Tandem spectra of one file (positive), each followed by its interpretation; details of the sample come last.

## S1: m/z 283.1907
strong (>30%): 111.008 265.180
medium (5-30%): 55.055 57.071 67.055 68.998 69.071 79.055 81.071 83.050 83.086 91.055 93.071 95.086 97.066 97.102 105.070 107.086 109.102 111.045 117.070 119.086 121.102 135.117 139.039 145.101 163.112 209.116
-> Ion C16H27O4+, likely [M+H]+ of C16H26O4; structure open. Energy setting: 27.5.
Candidates for C16H26O4 [M+H]+, with the chance of each: O=c1cc(O)cc(CCCCCCCCCCCO)o1 (in silico) 9%; 5-acetyl-4-hydroxy-2-nonyl-2,3-dihydropyran-6-one, CCCCCCCCCC1CC(O)=C(C(C)=O)C(=O)O1 5%; not listed 86%
Annotated peaks: 55.055 = C4H7+; 57.071 = C4H9+; 67.055 = C5H7+; 68.998 = C3HO2+; 69.071 = C5H9+; 79.055 = C6H7+; 81.071 = C6H9+; 83.050 = C5H7O+; 83.086 = C6H11+; 91.055 = C7H7+ (loss of C9H20O4); 93.071 = C7H9+ (loss of C9H18O4); 95.086 = C7H11+ (loss of C9H16O4); 97.066 = C6H9O+ (loss of C10H18O3); 97.102 = C7H13+ (loss of C9H14O4); 105.070 = C8H9+ (loss of C8H18O4); 107.086 = C8H11+ (loss of C8H16O4); 109.102 = C8H13+ (loss of C8H14O4); 111.008 = C5H3O3+ (loss of C11H24O); 111.045 = C6H7O2+ (loss of C10H20O2); 117.070 = C9H9+ (loss of C7H18O4); 119.086 = C9H11+ (loss of C7H16O4); 121.102 = C9H13+ (loss of C7H14O4); 135.117 = C10H15+ (loss of C6H12O4); 139.039 = C7H7O3+ (loss of C9H20O); 145.101 = C11H13+ (loss of C5H14O4); 163.112 = C11H15O+ (loss of C5H12O3); 265.180 = C16H25O3+ (loss of H2O)

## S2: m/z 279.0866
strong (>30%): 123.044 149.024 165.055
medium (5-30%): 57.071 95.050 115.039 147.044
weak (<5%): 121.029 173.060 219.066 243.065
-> The ion is C14H15O6+. Energy setting: 27.5.
Annotated peaks: 57.071 = C4H9+; 95.050 = C6H7O+ (loss of C8H8O5); 115.039 = C5H7O3+ (loss of C9H8O3); 123.044 = C7H7O2+ (loss of C7H8O4); 147.044 = C9H7O2+ (loss of C5H8O4); 149.024 = C8H5O3+ (loss of C6H10O3); 165.055 = C9H9O3+ (loss of C5H6O3); 243.065 = C14H11O4+ (loss of 2 H2O)

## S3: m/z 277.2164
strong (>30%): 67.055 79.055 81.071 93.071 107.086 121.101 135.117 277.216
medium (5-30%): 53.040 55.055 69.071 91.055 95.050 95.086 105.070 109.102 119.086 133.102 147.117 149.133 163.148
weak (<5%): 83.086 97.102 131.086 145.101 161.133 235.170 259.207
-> The ion is C18H29O2+. Energy setting: 27.5.
Annotated peaks: 53.040 = C4H5+; 55.055 = C4H7+; 67.055 = C5H7+; 69.071 = C5H9+; 79.055 = C6H7+ (loss of C12H22O2); 81.071 = C6H9+ (loss of C12H20O2); 83.086 = C6H11+ (loss of C12H18O2); 91.055 = C7H7+ (loss of C11H22O2); 93.071 = C7H9+ (loss of C11H20O2); 95.050 = C6H7O+ (loss of C12H22O); 95.086 = C7H11+ (loss of C11H18O2); 97.102 = C7H13+ (loss of C11H16O2); 105.070 = C8H9+ (loss of C10H20O2); 107.086 = C8H11+ (loss of C10H18O2); 109.102 = C8H13+ (loss of C10H16O2); 119.086 = C9H11+ (loss of C9H18O2); 121.101 = C9H13+ (loss of C9H16O2); 131.086 = C10H11+ (loss of C8H18O2); 133.102 = C10H13+ (loss of C8H16O2); 135.117 = C10H15+ (loss of C8H14O2); 147.117 = C11H15+ (loss of C7H14O2); 149.133 = C11H17+ (loss of C7H12O2); 163.148 = C12H19+ (loss of C6H10O2); 259.207 = C18H27O+ (loss of H2O); 277.216 = C18H29O2+ (precursor)

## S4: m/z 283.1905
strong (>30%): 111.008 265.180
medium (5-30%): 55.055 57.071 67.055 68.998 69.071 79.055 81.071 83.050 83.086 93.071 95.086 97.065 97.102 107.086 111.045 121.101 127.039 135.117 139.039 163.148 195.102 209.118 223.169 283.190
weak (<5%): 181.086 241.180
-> Ion C16H27O4+, likely [M+H]+ of C16H26O4; structure open. Energy setting: 27.5.
Candidates for C16H26O4 [M+H]+, with the chance of each: O=c1cc(O)cc(CCCCCCCCCCCO)o1 (in silico) 19%; not listed 81%
Annotated peaks: 55.055 = C4H7+; 57.071 = C4H9+; 67.055 = C5H7+; 68.998 = C3HO2+; 69.071 = C5H9+; 79.055 = C6H7+; 81.071 = C6H9+; 83.050 = C5H7O+; 83.086 = C6H11+; 93.071 = C7H9+ (loss of C9H18O4); 95.086 = C7H11+ (loss of C9H16O4); 97.065 = C6H9O+ (loss of C10H18O3); 97.102 = C7H13+ (loss of C9H14O4); 107.086 = C8H11+ (loss of C8H16O4); 111.008 = C5H3O3+ (loss of C11H24O); 111.045 = C6H7O2+ (loss of C10H20O2); 121.101 = C9H13+ (loss of C7H14O4); 127.039 = C6H7O3+ (loss of C10H20O); 135.117 = C10H15+ (loss of C6H12O4); 139.039 = C7H7O3+ (loss of C9H20O); 163.148 = C12H19+ (loss of C4H8O4); 181.086 = C10H13O3+ (loss of C6H14O); 195.102 = C11H15O3+ (loss of C5H12O); 209.118 = C12H17O3+ (loss of C4H10O); 223.169 = C14H23O2+ (loss of C2H4O2); 241.180 = C14H25O3+ (loss of C2H2O); 265.180 = C16H25O3+ (loss of H2O); 283.190 = C16H27O4+ (precursor)

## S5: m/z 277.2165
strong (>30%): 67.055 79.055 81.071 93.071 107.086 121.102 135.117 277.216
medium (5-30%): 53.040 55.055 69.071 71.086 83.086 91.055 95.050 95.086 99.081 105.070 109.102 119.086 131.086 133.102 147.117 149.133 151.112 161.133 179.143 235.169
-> The ion is C18H29O2+. Energy setting: 27.5.
Annotated peaks: 53.040 = C4H5+; 55.055 = C4H7+; 67.055 = C5H7+; 69.071 = C5H9+; 71.086 = C5H11+; 79.055 = C6H7+ (loss of C12H22O2); 81.071 = C6H9+ (loss of C12H20O2); 83.086 = C6H11+ (loss of C12H18O2); 91.055 = C7H7+ (loss of C11H22O2); 93.071 = C7H9+ (loss of C11H20O2); 95.050 = C6H7O+ (loss of C12H22O); 95.086 = C7H11+ (loss of C11H18O2); 99.081 = C6H11O+ (loss of C12H18O); 105.070 = C8H9+ (loss of C10H20O2); 107.086 = C8H11+ (loss of C10H18O2); 109.102 = C8H13+ (loss of C10H16O2); 119.086 = C9H11+ (loss of C9H18O2); 121.102 = C9H13+ (loss of C9H16O2); 131.086 = C10H11+ (loss of C8H18O2); 133.102 = C10H13+ (loss of C8H16O2); 135.117 = C10H15+ (loss of C8H14O2); 147.117 = C11H15+ (loss of C7H14O2); 149.133 = C11H17+ (loss of C7H12O2); 151.112 = C10H15O+ (loss of C8H14O); 161.133 = C12H17+ (loss of C6H12O2); 179.143 = C12H19O+ (loss of C6H10O); 277.216 = C18H29O2+ (precursor)

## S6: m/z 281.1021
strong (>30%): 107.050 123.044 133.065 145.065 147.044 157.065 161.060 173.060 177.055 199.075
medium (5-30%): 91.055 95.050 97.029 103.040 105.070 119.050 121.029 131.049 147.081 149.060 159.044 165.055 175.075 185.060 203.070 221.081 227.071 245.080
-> The ion is C14H17O6+. Energy setting: 27.5.
Annotated peaks: 91.055 = C7H7+ (loss of C7H10O6); 95.050 = C6H7O+ (loss of C8H10O5); 97.029 = C5H5O2+ (loss of C9H12O4); 103.040 = C4H7O3+ (loss of C10H10O3); 105.070 = C8H9+ (loss of C6H8O6); 107.050 = C7H7O+ (loss of C7H10O5); 119.050 = C8H7O+ (loss of C6H10O5); 121.029 = C7H5O2+ (loss of C7H12O4); 123.044 = C7H7O2+ (loss of C7H10O4); 131.049 = C9H7O+ (loss of C5H10O5); 133.065 = C9H9O+ (loss of C5H8O5); 145.065 = C10H9O+ (loss of C4H8O5); 147.044 = C9H7O2+ (loss of C5H10O4); 147.081 = C10H11O+ (loss of C4H6O5); 149.060 = C9H9O2+ (loss of C5H8O4); 157.065 = C11H9O+ (loss of C3H8O5); 159.044 = C10H7O2+ (loss of C4H10O4); 161.060 = C10H9O2+ (loss of C4H8O4); 165.055 = C9H9O3+ (loss of C5H8O3); 173.060 = C11H9O2+ (loss of C3H8O4); 175.075 = C11H11O2+ (loss of C3H6O4); 177.055 = C10H9O3+ (loss of C4H8O3); 185.060 = C12H9O2+ (loss of C2H8O4); 199.075 = C13H11O2+ (loss of CH6O4); 203.070 = C12H11O3+ (loss of C2H6O3); 221.081 = C12H13O4+ (loss of C2H4O2); 227.071 = C14H11O3+ (loss of 3 H2O)

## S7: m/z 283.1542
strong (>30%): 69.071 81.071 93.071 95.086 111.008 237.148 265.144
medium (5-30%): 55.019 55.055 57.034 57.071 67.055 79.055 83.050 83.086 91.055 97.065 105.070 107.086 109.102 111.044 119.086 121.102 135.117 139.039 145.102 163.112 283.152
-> Ion C15H23O5+, likely [M+H]+ of C15H22O5; structure open. Energy setting: 27.5.
Candidates for C15H22O5 [M+H]+, with the chance of each: O=C(O)CCCCCCCCCc1cc(O)cc(=O)o1 (in silico) 13%; not listed 87%
Annotated peaks: 55.019 = C3H3O+; 55.055 = C4H7+; 57.034 = C3H5O+; 57.071 = C4H9+; 67.055 = C5H7+; 69.071 = C5H9+; 79.055 = C6H7+; 81.071 = C6H9+; 83.050 = C5H7O+; 83.086 = C6H11+; 91.055 = C7H7+ (loss of C8H16O5); 93.071 = C7H9+ (loss of C8H14O5); 95.086 = C7H11+ (loss of C8H12O5); 97.065 = C6H9O+ (loss of C9H14O4); 105.070 = C8H9+ (loss of C7H14O5); 107.086 = C8H11+ (loss of C7H12O5); 109.102 = C8H13+ (loss of C7H10O5); 111.008 = C5H3O3+ (loss of C10H20O2); 111.044 = C6H7O2+ (loss of C9H16O3); 119.086 = C9H11+ (loss of C6H12O5); 121.102 = C9H13+ (loss of C6H10O5); 135.117 = C10H15+ (loss of C5H8O5); 139.039 = C7H7O3+ (loss of C8H16O2); 145.102 = C11H13+ (loss of C4H10O5); 163.112 = C11H15O+ (loss of C4H8O4); 265.144 = C15H21O4+ (loss of H2O); 283.152 = C15H23O5+ (precursor)

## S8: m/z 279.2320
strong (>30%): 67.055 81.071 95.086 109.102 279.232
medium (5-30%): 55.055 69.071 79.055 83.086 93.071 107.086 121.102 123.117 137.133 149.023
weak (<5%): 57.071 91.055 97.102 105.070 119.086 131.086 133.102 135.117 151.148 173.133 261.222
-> The ion is C18H31O2+. Class: Fatty Acyls. Energy setting: 27.5.
Annotated peaks: 55.055 = C4H7+; 57.071 = C4H9+; 67.055 = C5H7+; 69.071 = C5H9+; 79.055 = C6H7+; 81.071 = C6H9+ (loss of C12H22O2); 83.086 = C6H11+ (loss of C12H20O2); 91.055 = C7H7+ (loss of C11H24O2); 93.071 = C7H9+ (loss of C11H22O2); 95.086 = C7H11+ (loss of C11H20O2); 107.086 = C8H11+ (loss of C10H20O2); 109.102 = C8H13+ (loss of C10H18O2); 121.102 = C9H13+ (loss of C9H18O2); 123.117 = C9H15+ (loss of C9H16O2); 135.117 = C10H15+ (loss of C8H16O2); 137.133 = C10H17+ (loss of C8H14O2); 261.222 = C18H29O+ (loss of H2O); 279.232 = C18H31O2+ (precursor)

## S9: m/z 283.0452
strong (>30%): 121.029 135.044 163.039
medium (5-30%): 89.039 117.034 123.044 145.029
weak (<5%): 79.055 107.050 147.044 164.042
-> Ion C12H11O8+, likely [M+H]+ of C12H10O8; structure open. Class: Cinnamic acids and derivatives. Energy setting: 27.5.
Candidates for C12H10O8 [M+H]+, with the chance of each: 2-O-Caffeoyltartronic acid, O=C(C=Cc1ccc(O)c(O)c1)OC(C(=O)O)C(=O)O 5%; O=C(O)C(O)(C(=O)O)C(=O)C=Cc1ccc(O)c(O)c1 5%; not listed 90%
Annotated peaks: 89.039 = C7H5+ (loss of C5H6O8); 107.050 = C7H7O+ (loss of C5H4O7); 117.034 = C8H5O+ (loss of C4H6O7); 121.029 = C7H5O2+ (loss of C5H6O6); 123.044 = C7H7O2+ (loss of C5H4O6); 135.044 = C8H7O2+ (loss of C4H4O6); 145.029 = C9H5O2+ (loss of C3H6O6); 147.044 = C9H7O2+ (loss of C3H4O6); 163.039 = C9H7O3+ (loss of C3H4O5)

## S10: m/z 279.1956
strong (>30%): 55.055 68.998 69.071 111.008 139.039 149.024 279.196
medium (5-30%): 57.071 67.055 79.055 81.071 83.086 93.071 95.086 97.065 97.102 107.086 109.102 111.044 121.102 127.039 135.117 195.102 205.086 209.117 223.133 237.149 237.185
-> The ion is C17H27O3+. Energy setting: 27.5.
Annotated peaks: 55.055 = C4H7+; 57.071 = C4H9+; 67.055 = C5H7+; 68.998 = C3HO2+; 69.071 = C5H9+; 79.055 = C6H7+; 81.071 = C6H9+ (loss of C11H18O3); 83.086 = C6H11+ (loss of C11H16O3); 93.071 = C7H9+ (loss of C10H18O3); 95.086 = C7H11+ (loss of C10H16O3); 97.065 = C6H9O+ (loss of C11H18O2); 97.102 = C7H13+ (loss of C10H14O3); 107.086 = C8H11+ (loss of C9H16O3); 109.102 = C8H13+ (loss of C9H14O3); 111.008 = C5H3O3+ (loss of C12H24); 111.044 = C6H7O2+ (loss of C11H20O); 121.102 = C9H13+ (loss of C8H14O3); 127.039 = C6H7O3+ (loss of C11H20); 135.117 = C10H15+ (loss of C7H12O3); 139.039 = C7H7O3+ (loss of C10H20); 195.102 = C11H15O3+ (loss of C6H12); 209.117 = C12H17O3+ (loss of C5H10); 223.133 = C13H19O3+ (loss of C4H8); 237.149 = C14H21O3+ (loss of C3H6); 279.196 = C17H27O3+ (precursor)

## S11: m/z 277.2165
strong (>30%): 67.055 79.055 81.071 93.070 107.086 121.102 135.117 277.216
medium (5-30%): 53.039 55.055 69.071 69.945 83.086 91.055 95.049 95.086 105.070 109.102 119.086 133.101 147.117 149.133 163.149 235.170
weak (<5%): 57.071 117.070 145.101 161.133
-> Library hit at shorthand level: FA 18:3;O | C18H30O3 | [M+H-H2O]+. Energy setting: 27.5.
Annotated peaks: 55.055 = C4H7+; 57.071 = C4H9+; 67.055 = C5H7+; 69.071 = C5H9+; 79.055 = C6H7+ (loss of C12H22O2); 81.071 = C6H9+ (loss of C12H20O2); 83.086 = C6H11+ (loss of C12H18O2); 91.055 = C7H7+ (loss of C11H22O2); 93.070 = C7H9+ (loss of C11H20O2); 95.049 = C6H7O+ (loss of C12H22O); 95.086 = C7H11+ (loss of C11H18O2); 105.070 = C8H9+ (loss of C10H20O2); 107.086 = C8H11+ (loss of C10H18O2); 109.102 = C8H13+ (loss of C10H16O2); 117.070 = C9H9+ (loss of C9H20O2); 119.086 = C9H11+ (loss of C9H18O2); 121.102 = C9H13+ (loss of C9H16O2); 133.101 = C10H13+ (loss of C8H16O2); 135.117 = C10H15+ (loss of C8H14O2); 145.101 = C11H13+ (loss of C7H16O2); 147.117 = C11H15+ (loss of C7H14O2); 149.133 = C11H17+ (loss of C7H12O2); 161.133 = C12H17+ (loss of C6H12O2); 163.149 = C12H19+ (loss of C6H10O2); 235.170 = C15H23O2+ (loss of C3H6); 277.216 = C18H29O2+ (precursor)

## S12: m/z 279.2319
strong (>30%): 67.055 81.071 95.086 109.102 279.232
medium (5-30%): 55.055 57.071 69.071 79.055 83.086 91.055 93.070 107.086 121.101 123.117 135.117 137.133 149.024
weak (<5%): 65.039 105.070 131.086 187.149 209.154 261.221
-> The ion is C18H31O2+. Energy setting: 27.5.
Annotated peaks: 55.055 = C4H7+; 57.071 = C4H9+; 67.055 = C5H7+; 69.071 = C5H9+; 79.055 = C6H7+; 81.071 = C6H9+ (loss of C12H22O2); 83.086 = C6H11+ (loss of C12H20O2); 91.055 = C7H7+ (loss of C11H24O2); 93.070 = C7H9+ (loss of C11H22O2); 95.086 = C7H11+ (loss of C11H20O2); 107.086 = C8H11+ (loss of C10H20O2); 109.102 = C8H13+ (loss of C10H18O2); 121.101 = C9H13+ (loss of C9H18O2); 123.117 = C9H15+ (loss of C9H16O2); 131.086 = C10H11+ (loss of C8H20O2); 135.117 = C10H15+ (loss of C8H16O2); 137.133 = C10H17+ (loss of C8H14O2); 261.221 = C18H29O+ (loss of H2O); 279.232 = C18H31O2+ (precursor)

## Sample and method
Source given for the study: Nephrolepis auriculata
MS platform: Q Exactive
Project: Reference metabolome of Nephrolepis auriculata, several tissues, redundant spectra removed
